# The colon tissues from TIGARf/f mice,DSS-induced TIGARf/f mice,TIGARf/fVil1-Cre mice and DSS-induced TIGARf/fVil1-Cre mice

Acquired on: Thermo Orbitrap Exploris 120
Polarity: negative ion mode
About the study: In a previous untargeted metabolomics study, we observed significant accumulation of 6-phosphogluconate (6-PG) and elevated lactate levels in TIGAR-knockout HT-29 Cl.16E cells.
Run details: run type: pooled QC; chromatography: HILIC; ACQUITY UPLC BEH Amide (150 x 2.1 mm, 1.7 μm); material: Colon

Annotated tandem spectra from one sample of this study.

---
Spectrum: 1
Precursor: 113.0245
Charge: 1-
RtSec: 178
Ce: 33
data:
  85.0295: 1000  # C4H5O2- loss of CO
  68.9958: 635
  113.0245: 508  # C5H5O3- (precursor)
  57.0346: 233  # C3H5O- loss of C2O2
  55.0189: 93  # C3H3O- loss of C2H2O2
  84.0217: 62
  83.0140: 27
Interpretation: Ion formula C5H5O3-; adduct and structure open. Possibly formed in the source.

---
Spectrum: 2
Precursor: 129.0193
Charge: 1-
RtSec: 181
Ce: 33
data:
  57.0345: 1000  # C3H5O- loss of C2O3
  129.0200: 459  # C5H5O4- (precursor)
  85.0295: 290  # C4H5O2- loss of CO2
  67.0189: 258  # C4H3O- loss of CH2O3
  83.0502: 168
  85.0659: 140
Interpretation: Ion formula C5H5O4-; adduct and structure open.

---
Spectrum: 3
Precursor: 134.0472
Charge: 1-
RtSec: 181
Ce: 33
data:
  134.0472: 1000  # C5H4N5- (precursor)
  107.0364: 128  # C4H3N4- loss of HCN
  66.0097: 57
  107.0247: 40
  92.0255: 24  # C4H2N3- loss of CH2N2
  114.0408: 15
  58.9742: 14
Interpretation: Likely formula C5H5N5 ([M-H]-, ion C5H4N5-).
Candidates for C5H5N5 [M-H]-, with the chance of each: Adenine, Nc1nc[nH]c2ncnc1-2 (38%); none of these (62%)

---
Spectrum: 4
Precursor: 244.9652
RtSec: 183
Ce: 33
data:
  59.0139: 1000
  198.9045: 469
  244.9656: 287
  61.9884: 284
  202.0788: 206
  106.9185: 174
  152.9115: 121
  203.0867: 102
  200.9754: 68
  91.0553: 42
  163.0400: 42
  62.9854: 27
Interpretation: No confident match or formula.

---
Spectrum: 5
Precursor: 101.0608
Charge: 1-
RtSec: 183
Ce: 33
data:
  101.0607: 1000  # C5H9O2- (precursor)
  55.0189: 127  # C3H3O- loss of C2H6O
  74.0038: 104
  59.0140: 96  # C2H3O2- loss of C3H6
  83.0141: 63
  90.9507: 60
  57.0346: 58  # C3H5O- loss of C2H4O
Interpretation: Likely formula C5H10O2 ([M-H]-, ion C5H9O2-).
Candidates for C5H10O2 [M-H]-, with the chance of each: Pivalic acid, CC(C)(C)C(=O)O (11%); Ethyl propionate, CCOC(=O)CC (9%); 2-methylbutanoate, CCC(C)C(=O)O (9%); isovalerate, CC(C)CC(=O)O (4%); none of these (67%)

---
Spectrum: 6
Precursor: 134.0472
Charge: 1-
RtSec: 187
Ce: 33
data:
  134.0472: 1000  # C5H4N5- (precursor)
  107.0362: 134  # C4H3N4- loss of HCN
  107.0247: 58
  66.0097: 57
  92.0254: 33  # C4H2N3- loss of CH2N2
Interpretation: Likely formula C5H5N5 ([M-H]-, ion C5H4N5-).
Candidates for C5H5N5 [M-H]-, with the chance of each: Adenine, Nc1nc[nH]c2ncnc1-2 (38%); none of these (62%)

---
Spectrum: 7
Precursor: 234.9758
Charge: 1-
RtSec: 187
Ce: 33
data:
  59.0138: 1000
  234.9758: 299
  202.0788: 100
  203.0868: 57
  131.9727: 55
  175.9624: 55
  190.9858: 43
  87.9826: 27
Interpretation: Unassigned.

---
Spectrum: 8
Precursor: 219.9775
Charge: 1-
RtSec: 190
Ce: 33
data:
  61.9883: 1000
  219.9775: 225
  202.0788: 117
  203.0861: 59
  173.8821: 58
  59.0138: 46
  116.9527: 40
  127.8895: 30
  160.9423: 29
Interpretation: Unassigned.

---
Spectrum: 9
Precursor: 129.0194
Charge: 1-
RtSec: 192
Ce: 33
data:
  57.0346: 1000  # C3H5O- loss of C2O3
  129.0198: 496  # C5H5O4- (precursor)
  85.0658: 417
  85.0293: 315  # C4H5O2- loss of CO2
  67.0188: 294  # C4H3O- loss of CH2O3
  53.9640: 135
Interpretation: Ion formula C5H5O4-; adduct and structure open.

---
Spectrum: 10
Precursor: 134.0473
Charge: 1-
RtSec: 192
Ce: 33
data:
  134.0471: 1000  # C5H4N5- (precursor)
  107.0239: 141
  107.0363: 122  # C4H3N4- loss of HCN
  66.0098: 117
  92.0254: 39  # C4H2N3- loss of CH2N2
  80.9649: 27
  93.0205: 25
  53.9269: 12
Interpretation: Ion formula C5H4N5-; adduct and structure open.

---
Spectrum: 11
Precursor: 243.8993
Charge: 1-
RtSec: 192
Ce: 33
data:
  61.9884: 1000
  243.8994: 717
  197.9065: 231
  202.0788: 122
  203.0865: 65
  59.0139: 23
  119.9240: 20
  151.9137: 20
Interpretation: No annotation.

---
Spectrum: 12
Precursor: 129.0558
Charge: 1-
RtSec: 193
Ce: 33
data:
  129.0558: 1000  # C6H9O3- (precursor)
  57.0345: 83  # C3H5O- loss of C3H4O2
  85.0294: 26  # C4H5O2- loss of C2H4O
  85.0660: 22  # C5H9O- loss of CO2
  67.0187: 19  # C4H3O- loss of C2H6O2
  83.0506: 14  # C5H7O- loss of CH2O2
  74.0594: 12
Interpretation: Ion formula C6H9O3-; adduct and structure open.

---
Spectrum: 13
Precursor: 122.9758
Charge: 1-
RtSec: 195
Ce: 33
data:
  122.9758: 1000  # C2H3O4S- (precursor)
  79.9574: 522
  94.9808: 311  # CH3O3S- loss of CO
  64.9704: 18
  59.0138: 12
Interpretation: Likely formula C2H4O4S ([M-H]-, ion C2H3O4S-). Class: Organic sulfonic acids and derivatives.
Candidates for C2H4O4S [M-H]-, with the chance of each: Sulfoacetaldehyde, O=CCS(=O)(=O)O (48%); oxirane-2-sulfonic acid, O=S(=O)(O)C1CO1 (4%); none of these (48%)

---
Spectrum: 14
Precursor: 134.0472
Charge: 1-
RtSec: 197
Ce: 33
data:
  134.0472: 1000  # C5H4N5- (precursor)
  107.0363: 124  # C4H3N4- loss of HCN
  66.0097: 76
  107.0247: 58
  92.0254: 33  # C4H2N3- loss of CH2N2
  99.9260: 30
  80.9651: 23
  60.9699: 17
Interpretation: Likely formula C5H5N5 ([M-H]-, ion C5H4N5-).
Candidates for C5H5N5 [M-H]-, with the chance of each: Adenine, Nc1nc[nH]c2ncnc1-2 (37%); none of these (63%)

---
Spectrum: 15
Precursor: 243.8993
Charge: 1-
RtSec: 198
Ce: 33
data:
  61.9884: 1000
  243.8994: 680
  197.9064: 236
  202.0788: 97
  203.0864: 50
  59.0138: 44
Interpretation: No confident match or formula.

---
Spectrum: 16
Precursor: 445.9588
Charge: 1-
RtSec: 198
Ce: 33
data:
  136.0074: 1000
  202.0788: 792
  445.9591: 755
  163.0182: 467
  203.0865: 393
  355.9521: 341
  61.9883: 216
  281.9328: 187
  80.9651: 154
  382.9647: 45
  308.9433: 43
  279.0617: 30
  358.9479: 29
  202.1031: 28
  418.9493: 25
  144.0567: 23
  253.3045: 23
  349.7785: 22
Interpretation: No annotation.

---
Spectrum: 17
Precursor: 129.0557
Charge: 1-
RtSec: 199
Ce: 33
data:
  129.0557: 1000  # C6H9O3- (precursor)
  57.0346: 197  # C3H5O- loss of C3H4O2
  85.0294: 49  # C4H5O2- loss of C2H4O
  67.0187: 43  # C4H3O- loss of C2H6O2
  116.9592: 28
  68.9582: 27
  73.8808: 26
  98.0510: 25
Interpretation: Ion formula C6H9O3-; adduct and structure open.

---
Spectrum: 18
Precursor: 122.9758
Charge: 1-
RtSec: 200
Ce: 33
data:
  122.9758: 1000  # C2H3O4S- (precursor)
  79.9574: 513
  94.9808: 310  # CH3O3S- loss of CO
  64.9703: 21
  59.0138: 16
Interpretation: Likely formula C2H4O4S ([M-H]-, ion C2H3O4S-). Class: Organic sulfonic acids and derivatives.
Candidates for C2H4O4S [M-H]-, with the chance of each: Sulfoacetaldehyde, O=CCS(=O)(=O)O (48%); oxirane-2-sulfonic acid, O=S(=O)(O)C1CO1 (4%); none of these (48%)

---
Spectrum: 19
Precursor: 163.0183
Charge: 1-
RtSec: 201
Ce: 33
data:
  136.0074: 1000  # C3H6NO3S- loss of HCN
  163.0181: 349  # C4H7N2O3S- (precursor)
  80.9652: 258  # HO3S- loss of C4H6N2
  61.9884: 55
  79.9573: 50
Interpretation: Ion formula C4H7N2O3S-; adduct and structure open.

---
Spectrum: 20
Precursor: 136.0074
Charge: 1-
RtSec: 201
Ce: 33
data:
  136.0073: 1000  # C3H6NO3S- (precursor)
  80.9652: 970  # HO3S- loss of C3H5N
  79.9574: 309
  61.9884: 63
  93.0207: 58
Interpretation: Ion formula C3H6NO3S-; adduct and structure open.

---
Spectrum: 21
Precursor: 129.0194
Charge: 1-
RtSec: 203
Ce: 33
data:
  57.0345: 1000  # C3H5O- loss of C2O3
  129.0194: 536  # C5H5O4- (precursor)
  83.0502: 252
  85.0296: 217  # C4H5O2- loss of CO2
  67.0191: 177  # C4H3O- loss of CH2O3
  85.0659: 140
Interpretation: Ion formula C5H5O4-; adduct and structure open.

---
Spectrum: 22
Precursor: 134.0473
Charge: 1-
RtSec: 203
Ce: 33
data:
  134.0471: 1000  # C5H4N5- (precursor)
  107.0240: 158
  66.0098: 138
  107.0360: 125  # C4H3N4- loss of HCN
  92.0255: 41  # C4H2N3- loss of CH2N2
  93.0205: 23
Interpretation: Likely formula C5H5N5 ([M-H]-, ion C5H4N5-).
Candidates for C5H5N5 [M-H]-, with the chance of each: Adenine, Nc1nc[nH]c2ncnc1-2 (37%); none of these (63%)

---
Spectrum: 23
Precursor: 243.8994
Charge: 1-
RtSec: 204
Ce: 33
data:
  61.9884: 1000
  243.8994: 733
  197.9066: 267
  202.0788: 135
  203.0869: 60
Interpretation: Unknown.

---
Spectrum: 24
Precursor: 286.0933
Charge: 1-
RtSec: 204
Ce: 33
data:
  59.0139: 1000  # C2H3O2-
  110.0611: 765  # C6H8NO-
  286.0932: 763  # C12H16NO7- (precursor)
  202.0788: 757
  154.0511: 538  # C7H8NO3-
  203.0863: 299
  226.0721: 278  # C10H12NO5- loss of C2H4O2
  57.0346: 255  # C3H5O-
  61.9884: 150
  166.0510: 108  # C8H8NO3-
  58.0300: 107  # C2H4NO-
  122.0613: 92  # C7H8NO-
  140.0717: 89  # C7H10NO2-
  152.0714: 88  # C8H10NO2-
  204.0002: 70
  81.0348: 67  # C5H5O-
  125.0244: 62  # C6H5O3-
  164.0713: 53  # C9H10NO2-
  124.0404: 49  # C6H6NO2-
  184.0619: 44  # C8H10NO4-
  136.0403: 42  # C7H6NO2-
  182.0824: 41  # C9H12NO3-
Interpretation: Ion formula C12H16NO7-; adduct and structure open.

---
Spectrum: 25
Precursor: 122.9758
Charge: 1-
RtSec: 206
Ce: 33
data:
  122.9758: 1000  # C2H3O4S- (precursor)
  79.9574: 528
  94.9809: 309  # CH3O3S- loss of CO
  64.9703: 23  # HO2S- loss of C2H2O2
  59.0140: 13
Interpretation: Likely formula C2H4O4S ([M-H]-, ion C2H3O4S-). Class: Organic sulfonic acids and derivatives.
Candidates for C2H4O4S [M-H]-, with the chance of each: Sulfoacetaldehyde, O=CCS(=O)(=O)O (48%); oxirane-2-sulfonic acid, O=S(=O)(O)C1CO1 (4%); none of these (48%)
